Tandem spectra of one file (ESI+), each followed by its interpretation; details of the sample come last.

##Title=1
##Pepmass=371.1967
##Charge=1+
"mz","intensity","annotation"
"91.054","3",""
"103.054","11","C8H7+"
"105.070","15","C8H9+"
"123.044","4",""
"131.049","8","C9H7O+"
"136.076","31","C8H10NO+"
"147.044","4",""
"162.055","100","C9H8NO2+"
"165.055","12",""
"182.082","10",""
"190.051","3",""
"208.061","23",""
"209.045","11",""
"221.097","10",""
"238.123","14",""
"266.119","14",""
"270.114","9",""
"284.129","12","C20H16N2+•"
"312.123","5","C18H18NO4+ loss of C3H9N"
"371.199","40","C21H27N2O4+ (precursor)"
//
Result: Composition C21H27N2O4+; not identified further. Confidence 0.99. Retention 8.1 min.

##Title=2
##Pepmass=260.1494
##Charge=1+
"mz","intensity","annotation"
"96.080","6","C6H10N+"
"101.060","3",""
"111.044","2",""
"114.091","100","C6H12NO+"
"214.144","27","C11H20NO3+ loss of CH2O2"
//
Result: Ion C12H22NO5+, likely [M+H]+ of C12H21NO5; structure open. Confidence 0.98. Retention 8.1 min.
Ranked candidates for C12H21NO5 [M+H]+: 6-(5-carboxypentylamino)-6-oxohexanoic acid, O=C(O)CCCCCNC(=O)CCCCC(=O)O 46%; 6-(6-aminohexanoyloxy)-6-oxohexanoic acid, NCCCCCC(=O)OC(=O)CCCCC(=O)O 7%; something else 47%

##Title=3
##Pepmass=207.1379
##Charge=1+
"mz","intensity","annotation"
"81.069","5","C6H9+"
"91.054","20","C7H7+"
"93.069","16","C7H9+"
"95.049","6","C6H7O+"
"95.085","100","C7H11+"
"105.069","20","C8H9+"
"107.085","19","C8H11+"
"109.064","5","C7H9O+ loss of C6H10O"
"109.101","3",""
"119.049","10","C8H7O+ loss of C5H12O"
"119.085","34","C9H11+ loss of C4H8O2"
"121.101","17","C9H13+ loss of C4H6O2"
"123.080","26","C8H11O+ loss of C5H8O"
"123.116","7","C9H15+ loss of C4H4O2"
"131.085","7","C10H11+ loss of C3H8O2"
"133.101","9","C10H13+ loss of C3H6O2"
"137.095","3",""
"145.101","4",""
"147.043","7",""
"147.080","7","C10H11O+ loss of C3H8O"
"147.116","8","C11H15+ loss of C2H4O2"
"149.096","27","C10H13O+ loss of C3H6O"
"156.093","5",""
"159.080","5","C11H11O+ loss of C2H8O"
"161.132","8","C12H17+ loss of CH2O2"
"165.127","7","C11H17O+ loss of C2H2O"
"174.104","10",""
"189.127","5","C13H17O+ loss of H2O"
//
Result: Composition C13H19O2+; not identified further. Confidence 1.00. Retention 8.0 min.
Ranked candidates for C13H18O2 [M+H]+: 4-Oxo-b-ionone, CC(=O)C=CC1=C(C)C(=O)CCC1(C)C 8%; 3,5,5-trimethyl-4-[(E)-3-oxobut-1-enyl]cyclohex-2-en-1-one, CC(=O)C=CC1C(C)=CC(=O)CC1(C)C 5%; something else 87%

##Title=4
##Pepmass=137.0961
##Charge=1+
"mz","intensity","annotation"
"81.069","18","C6H9+ loss of C3H4O"
"91.054","35","C7H7+ loss of C2H6O"
"93.069","6","C7H9+ loss of C2H4O"
"94.041","16","C6H6O+•"
"95.049","20","C6H7O+ loss of C3H6"
"95.085","5","C7H11+ loss of C2H2O"
"107.049","62","C7H7O+ loss of C2H6"
"107.085","4","C8H11+ loss of CH2O"
"109.064","26","C7H9O+ loss of C2H4"
"109.101","15","C8H13+ loss of CO"
"119.085","11","C9H11+ loss of H2O"
"121.064","13","C8H9O+ loss of CH4"
"122.036","8",""
"122.072","100","C8H10O+•"
"137.096","19","C9H13O+ (precursor)"
//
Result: Composition C9H13O+; not identified further. Confidence 1.00. Retention 8.1 min.

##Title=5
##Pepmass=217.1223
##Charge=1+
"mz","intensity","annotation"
"91.054","4",""
"105.069","13","C8H9+"
"115.054","2",""
"117.069","9","C9H9+"
"119.085","5","C9H11+ loss of C5H6O2"
"128.062","6",""
"129.069","14","C10H9+ loss of C4H8O2"
"130.077","13","C10H10+•"
"131.085","5","C10H11+ loss of C4H6O2"
"133.101","1",""
"141.069","6","C11H9+ loss of C3H8O2"
"142.077","13","C11H10+•"
"143.085","23","C11H11+ loss of C3H6O2"
"145.101","100","C11H13+ loss of C3H4O2"
"147.080","1",""
"155.085","4",""
"156.093","50","C12H12+•"
"157.064","3",""
"157.101","23","C12H13+ loss of C2H4O2"
"159.116","1",""
"161.060","1",""
"165.070","2",""
"166.077","3",""
"171.117","36","C13H15+ loss of CH2O2"
"175.076","1",""
"181.101","4",""
"184.088","2",""
"199.112","4",""
//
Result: Composition C14H17O2+; not identified further. Confidence 1.00. Retention 7.8 min.

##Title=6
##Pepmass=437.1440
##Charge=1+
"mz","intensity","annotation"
"121.028","8","C7H5O2+"
"139.039","100","C7H7O3+"
"148.048","4",""
"149.059","62","C9H9O2+"
"203.053","6",""
"209.026","13",""
"335.146","4",""
//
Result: Composition C21H25O10+; not identified further. Likely class: Flavonoids. Confidence 0.99. Retention 8.0 min.
Ranked candidates for C21H24O10 [M+H]+: epiafzelechin 3-o-beta-d-allopyranoside, OCC1OC(OC2Cc3c(O)cc(O)cc3OC2c2ccc(O)cc2)C(O)C(O)C1O 7%; OCC1OC(Oc2cc(O)c3c(c2)OC(c2ccc(O)cc2)C(O)C3)C(O)C(O)C1O 4%; something else 89%

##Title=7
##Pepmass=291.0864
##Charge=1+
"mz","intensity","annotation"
"105.069","2",""
"107.879","1",""
"145.183","1",""
"146.036","3",""
"161.060","10","C10H9O2+"
"174.031","4",""
"189.026","2",""
"189.055","100","C11H9O3+"
"207.065","14","C11H11O4+ loss of C4H4O2"
"210.070","1",""
"217.050","6",""
"291.089","2","C15H15O6+ (precursor)"
//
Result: Composition C15H15O6+; not identified further. Confidence 1.00. Retention 8.3 min.

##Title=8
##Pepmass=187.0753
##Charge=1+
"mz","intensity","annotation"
"91.054","17","C7H7+ loss of C5H4O2"
"102.900","4",""
"115.054","6","C9H7+ loss of C3H4O2"
"116.062","29","C9H8+•"
"128.061","31","C10H8+•"
"129.069","35","C10H9+ loss of C2H2O2"
"131.049","8","C9H7O+ loss of C3H4O"
"131.085","9","C10H11+ loss of C2O2"
"144.056","82","C10H8O+•"
"145.064","18","C10H9O+ loss of C2H2O"
"155.060","11",""
"156.057","11","C11H8O+•"
"159.080","100","C11H11O+ loss of CO"
"163.812","4",""
"171.044","5","C11H7O2+ loss of CH4"
"172.052","27","C11H8O2+•"
"187.075","24","C12H11O2+ (precursor)"
//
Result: Composition C12H11O2+; not identified further. Confidence 1.00. Retention 8.4 min.

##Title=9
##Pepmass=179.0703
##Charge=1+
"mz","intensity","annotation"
"95.049","31","C6H7O+ loss of C4H4O2"
"105.033","100","C7H5O+ loss of C3H6O2"
"105.070","7","C8H9+ loss of C2H2O3"
"119.049","10","C8H7O+ loss of C2H4O2"
"160.856","5",""
//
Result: Composition C10H11O3+; not identified further. Confidence 1.00. Retention 7.9 min.

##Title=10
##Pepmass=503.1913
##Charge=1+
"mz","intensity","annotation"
"133.065","4",""
"137.060","100","C8H9O2+"
"161.060","23","C10H9O2+"
"175.075","42","C11H11O2+"
"187.075","22","C12H11O2+"
"191.085","3",""
"199.075","17","C13H11O2+"
"203.086","3",""
"219.080","12","C16H11O+"
"231.080","7","C17H11O+"
"247.075","11","C17H11O2+"
"248.083","4",""
"251.107","43","C17H15O2+"
"259.075","9","C18H11O2+"
"260.083","3",""
"261.090","3",""
"263.107","10","C18H15O2+"
"264.078","3",""
"276.078","3",""
"279.102","36","C18H15O3+"
"280.110","4",""
"291.102","26","C19H15O3+"
"292.110","10",""
"295.133","4",""
"296.104","5",""
"308.104","5",""
"311.128","25","C19H19O4+"
"323.128","11",""
//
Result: Composition C26H31O10+; not identified further. Confidence 1.00. Retention 8.2 min.

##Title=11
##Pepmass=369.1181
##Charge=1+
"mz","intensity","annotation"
"119.049","14","C8H7O+"
"147.043","25","C9H7O2+"
"150.826","6",""
"175.039","100","C10H7O3+"
"207.065","84","C11H11O4+"
//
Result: Composition C17H21O9+; not identified further. Likely class: Cinnamic acids and derivatives. Confidence 1.00. Retention 8.0 min.
Ranked candidates for C17H22O10 [M+H-H2O]+: Sinapoylhexoside, COc1cc(C=CC(=O)OC2OC(CO)C(O)C(O)C2O)cc(OC)c1O 14%; something else 86%

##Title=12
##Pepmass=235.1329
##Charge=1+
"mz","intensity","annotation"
"91.054","7","C7H7+"
"105.070","24","C8H9+"
"117.070","21","C9H9+"
"119.085","17","C9H11+"
"128.062","4",""
"129.070","16","C10H9+"
"130.078","9",""
"131.085","36","C10H11+"
"133.065","4","C9H9O+"
"142.078","12","C11H10+•"
"143.085","25","C11H11+ loss of C3H8O3"
"144.093","5",""
"145.065","6","C10H9O+ loss of C4H10O2"
"145.101","100","C11H13+ loss of C3H6O3"
"147.117","8","C11H15+ loss of C3H4O3"
"149.060","7","C9H9O2+ loss of C5H10O"
"156.093","30","C12H12+•"
"157.101","40","C12H13+ loss of C2H6O3"
"158.109","6",""
"159.117","40","C12H15+ loss of C2H4O3"
"161.132","5","C12H17+ loss of C2H2O3"
"163.075","9","C10H11O2+ loss of C4H8O"
"171.117","26","C13H15+ loss of CH2O2 + H2O"
"173.132","30","C13H17+ loss of CH2O3"
"181.101","5",""
"187.112","50","C13H15O+ loss of CH4O2"
"199.112","7","C14H15O+ loss of 2 H2O"
"205.122","19","C13H17O2+ loss of CH2O"
//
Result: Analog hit: 10,12-dihydroxy-9-methyl-4,13-dimethylene-6-oxatricyclo[7.4.0.0<3,7>]tridecan- 5-one | C=C1C(=O)OC2CC3(C)C(O)CC(O)C(=C)C3CC12 | [M+H-H2O]+ | delta -12.0000 | -C. That gives C14H19O3+. The formula is firmer than the structure. Retention 7.8 min.

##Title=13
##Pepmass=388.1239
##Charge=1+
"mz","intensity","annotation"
"84.961","2",""
"120.044","100","C7H6NO+"
"134.060","3",""
"141.018","11","C6H5O4+"
"141.844","2",""
"194.081","15","C10H12NO3+"
"198.055","9","C12H8NO2+"
"208.813","2",""
"226.054","2",""
"262.232","2",""
//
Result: Composition C16H22NO10+; not identified further. Confidence 0.98. Retention 7.9 min.

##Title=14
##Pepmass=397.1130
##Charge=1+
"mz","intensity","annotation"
"81.033","6","C5H5O+"
"85.028","16","C4H5O2+"
"87.007","6","C3H3O3+"
"87.107","2",""
"97.028","8","C5H5O2+"
"99.044","4","C5H7O2+"
"103.054","20","C8H7+"
"105.018","5","C3H5O4+"
"109.028","14","C6H5O2+"
"117.018","2",""
"127.039","16","C6H7O3+"
"131.049","85","C9H7O+"
"149.059","100","C9H9O2+"
"159.029","12","C6H7O5+"
"161.059","7","C10H9O2+"
"163.075","2",""
"173.059","3",""
"191.069","2",""
"211.075","2",""
"257.083","2",""
//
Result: Ion C18H21O10+, likely [M+H]+ of C18H20O10; structure open. Confidence 0.75. Retention 8.0 min.
Ranked candidates for C18H20O10 [M+H]+: O=C(O)CC(=O)OCC1OC(OC(=O)C=Cc2ccccc2)C(O)C(O)C1O (in silico) 17%; something else 83%

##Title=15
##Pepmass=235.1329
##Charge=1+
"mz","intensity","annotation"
"81.070","3",""
"91.054","9","C7H7+"
"105.069","17","C8H9+"
"117.070","21","C9H9+"
"119.085","14","C9H11+"
"129.070","15","C10H9+"
"131.085","51","C10H11+"
"133.100","5","C10H13+"
"142.077","7",""
"143.085","20","C11H11+ loss of C3H8O3"
"144.093","6",""
"145.065","6","C10H9O+ loss of C4H10O2"
"145.101","53","C11H13+ loss of C3H6O3"
"147.116","6","C11H15+ loss of C3H4O3"
"149.059","7","C9H9O2+ loss of C5H10O"
"156.093","21","C12H12+•"
"157.101","18","C12H13+ loss of C2H6O3"
"158.109","8",""
"159.081","4",""
"159.117","42","C12H15+ loss of C2H4O3"
"161.060","8","C10H9O2+ loss of C4H10O"
"161.133","4",""
"163.075","7","C10H11O2+ loss of C4H8O"
"171.117","21","C13H15+ loss of CH2O2 + H2O"
"173.132","52","C13H17+ loss of CH2O3"
"187.112","100","C13H15O+ loss of CH4O2"
"199.112","6","C14H15O+ loss of 2 H2O"
"205.122","35","C13H17O2+ loss of CH2O"
//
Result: Ion C14H19O3+, likely [M+H]+ of C14H18O3; structure open. Confidence 0.76. Retention 8.4 min.
Ranked candidates for C14H18O3 [M+H]+: Pterosin G, Cc1cc2c(c(C)c1CCO)C(=O)C(CO)C2 7%; CC1=CC2CC(C)(C)C(O)C2C2=C1COC2=O 4%; something else 89%

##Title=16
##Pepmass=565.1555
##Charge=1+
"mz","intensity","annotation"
"295.060","31","C17H11O5+"
"307.060","29","C18H11O5+"
"321.075","6","C19H13O5+"
"325.071","51","C18H13O6+"
"335.091","7",""
"337.071","45","C19H13O6+"
"349.071","40",""
"351.086","7","C20H15O6+"
"355.082","6",""
"361.071","14",""
"363.088","9",""
"367.079","7","C20H15O7+"
"375.084","6",""
"379.081","100",""
"389.101","7",""
"391.081","32",""
"397.092","17",""
"403.080","24","C23H15O7+"
"405.097","11",""
"409.093","23",""
"421.094","13",""
"427.101","8","C22H19O9+"
"433.092","27",""
"439.099","7",""
"445.091","12","C25H17O8+"
"451.105","16",""
"457.092","13",""
"475.102","9","C26H19O9+ loss of H10O5"
//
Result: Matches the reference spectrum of Isoschaftoside. Formula C26H28O14, ion [M+H]+, structure O=c1cc(-c2ccc(O)cc2)oc2c(C3OC(CO)C(O)C(O)C3O)c(O)c(C3OCC(O)C(O)C3O)c(O)c12. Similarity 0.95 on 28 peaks. Retention 8.0 min.

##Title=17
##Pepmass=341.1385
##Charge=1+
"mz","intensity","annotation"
"137.059","100","C8H9O2+"
"174.067","19","C11H10O2+•"
"175.075","15","C11H11O2+"
"187.075","60","C12H11O2+"
"189.091","29","C12H13O2+"
"199.075","13","C13H11O2+"
"203.086","17","C16H11+"
"217.086","22","C13H13O3+"
"219.080","20","C16H11O+"
"231.080","36","C17H11O+"
"247.075","18","C17H11O2+ loss of C3H10O3"
"248.083","29","C17H12O2+•"
"251.107","25","C17H15O2+ loss of C3H6O3"
"255.065","19","C15H11O4+ loss of C5H10O"
"259.075","13","C18H11O2+ loss of C2H10O3"
"263.106","49","C18H15O2+ loss of C2H6O3"
"265.086","15","C17H13O3+ loss of C3H8O2"
"270.089","40","C16H14O4+•"
"276.078","31",""
"277.086","18",""
"279.102","39","C18H15O3+ loss of C2H6O2"
"283.098","13",""
"291.101","67","C19H15O3+ loss of CH6O2"
"292.108","14","C19H16O3+•"
"293.081","17","C18H13O4+ loss of C2H8O"
"296.104","31","C18H16O4+•"
"308.103","13","C19H16O4+•"
"323.127","14","C20H19O4+ loss of H2O"
//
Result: Composition C20H21O5+; not identified further. Confidence 1.00. Retention 7.8 min.

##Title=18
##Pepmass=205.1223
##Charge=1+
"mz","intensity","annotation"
"91.054","15","C7H7+"
"103.054","5","C8H7+"
"105.069","28","C8H9+"
"106.914","4",""
"107.085","8","C8H11+ loss of C5H6O2"
"115.054","5","C9H7+ loss of C4H10O2"
"117.069","34","C9H9+ loss of C4H8O2"
"118.065","4",""
"119.085","35","C9H11+ loss of C4H6O2"
"121.064","9","C8H9O+ loss of C5H8O"
"129.070","8","C10H9+ loss of C3H8O2"
"130.078","7",""
"131.049","11","C9H7O+ loss of C4H10O"
"131.085","40","C10H11+ loss of C3H6O2"
"133.101","7","C10H13+ loss of C3H4O2"
"143.085","7","C11H11+ loss of C2H6O2"
"144.093","31","C11H12+•"
"145.064","31","C10H9O+ loss of C3H8O"
"145.101","32","C11H13+ loss of C2H4O2"
"147.080","6","C10H11O+ loss of C3H6O"
"149.060","15","C9H9O2+ loss of C4H8"
"159.080","13","C11H11O+ loss of C2H6O"
"159.116","100","C12H15+ loss of CH2O2"
"160.052","5",""
"163.075","15","C10H11O2+ loss of C3H6"
"172.088","18","C12H12O+•"
"187.111","89","C13H15O+ loss of H2O"
"205.122","5","C13H17O2+ (precursor)"
//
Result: Composition C13H17O2+; not identified further. Confidence 1.00. May be an in-source fragment of scan 12. Retention 7.8 min.

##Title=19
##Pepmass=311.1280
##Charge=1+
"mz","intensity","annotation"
"105.070","4","C8H9+"
"133.064","7","C9H9O+"
"137.059","59","C8H9O2+"
"155.049","6","C11H7O+"
"159.080","8","C11H11O+"
"161.060","6","C10H9O2+"
"187.075","15","C12H11O2+"
"190.077","8",""
"191.085","49","C15H11+"
"208.088","5",""
"218.072","12","C16H10O+•"
"219.080","93","C16H11O+ loss of C3H8O3"
"220.088","9",""
"235.075","5","C16H11O2+ loss of C3H8O2"
"236.083","23","C16H12O2+•"
"247.075","29","C17H11O2+ loss of C2H8O2"
"248.083","4",""
"251.107","100","C17H15O2+ loss of C2H4O2"
"253.086","7","C16H13O3+ loss of C3H6O"
"261.091","4","C18H13O2+ loss of CH6O2"
"264.078","16","C17H12O3+•"
"265.086","6",""
"268.109","4",""
"279.102","20","C18H15O3+ loss of CH4O"
"280.110","6",""
"281.081","14","C17H13O4+ loss of C2H6"
"296.104","15","C18H16O4+•"
"311.128","6","C19H19O4+ (precursor)"
//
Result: Composition C19H19O4+; not identified further. Confidence 1.00. Retention 8.2 min.

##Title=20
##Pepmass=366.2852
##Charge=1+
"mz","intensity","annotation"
"81.069","23","C6H9+"
"90.055","6","C3H8NO2+"
"93.070","12","C7H9+"
"94.065","6","C6H8N+"
"95.085","34","C7H11+"
"105.070","7","C8H9+"
"107.085","15","C8H11+"
"109.101","16","C8H13+"
"119.085","10","C9H11+"
"121.101","21","C9H13+"
"123.116","9","C9H15+"
"131.085","6","C10H11+"
"133.101","12","C10H13+"
"135.116","12","C10H15+"
"145.101","8","C11H13+"
"147.116","12","C11H15+"
"161.133","5","C12H17+"
"246.223","5",""
"250.216","12","C16H28NO+"
"264.232","42","C17H30NO+"
"268.228","12",""
"276.232","86","C18H30NO+ loss of H10O5"
"282.242","17","C17H32NO2+ loss of CH8O4"
"294.243","100","C18H32NO2+ loss of H8O4"
"312.253","52",""
"330.264","41",""
"348.275","31",""
"366.283","6","C18H40NO6+ (precursor)"
//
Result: Ion C18H40NO6+, likely [M+H]+ of C18H39NO6; structure open. Confidence 0.92. Retention 7.9 min.

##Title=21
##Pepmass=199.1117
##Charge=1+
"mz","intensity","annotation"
"128.061","7",""
"129.070","6","C10H9+ loss of C4H6O"
"140.046","4",""
"141.070","30","C11H9+ loss of C3H6O"
"142.077","21","C11H10+•"
"143.085","24","C11H11+ loss of C3H4O"
"153.071","4",""
"155.086","22","C12H11+ loss of C2H4O"
"156.093","100","C12H12+•"
"157.102","12","C12H13+ loss of C2H2O"
"165.070","15","C13H9+ loss of CH6O"
"166.078","35","C13H10+•"
"169.065","4","C12H9O+ loss of C2H6"
"170.109","12","C13H14+•"
"171.117","16","C13H15+ loss of CO"
"181.101","26","C14H13+ loss of H2O"
"184.088","12","C13H12O+•"
"199.111","5","C14H15O+ (precursor)"
//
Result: Composition C14H15O+; not identified further. Confidence 1.00. Retention 7.8 min.

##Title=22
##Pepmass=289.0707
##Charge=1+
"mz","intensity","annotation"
"115.040","5",""
"124.076","7",""
"137.023","100","C7H5O3+"
"185.939","7",""
"215.924","6",""
"241.068","5",""
//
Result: Ion C15H13O6+, likely [M+H]+ of C15H12O6; structure open. Confidence 0.96. Retention 7.9 min.

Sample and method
Mass spectrometer: Orbitrap Fusion
Method: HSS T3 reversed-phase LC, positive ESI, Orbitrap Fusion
Run type: pooled QC
Project: Sorghum Root Metabolomics
Keywords: Sorghum, root, plant
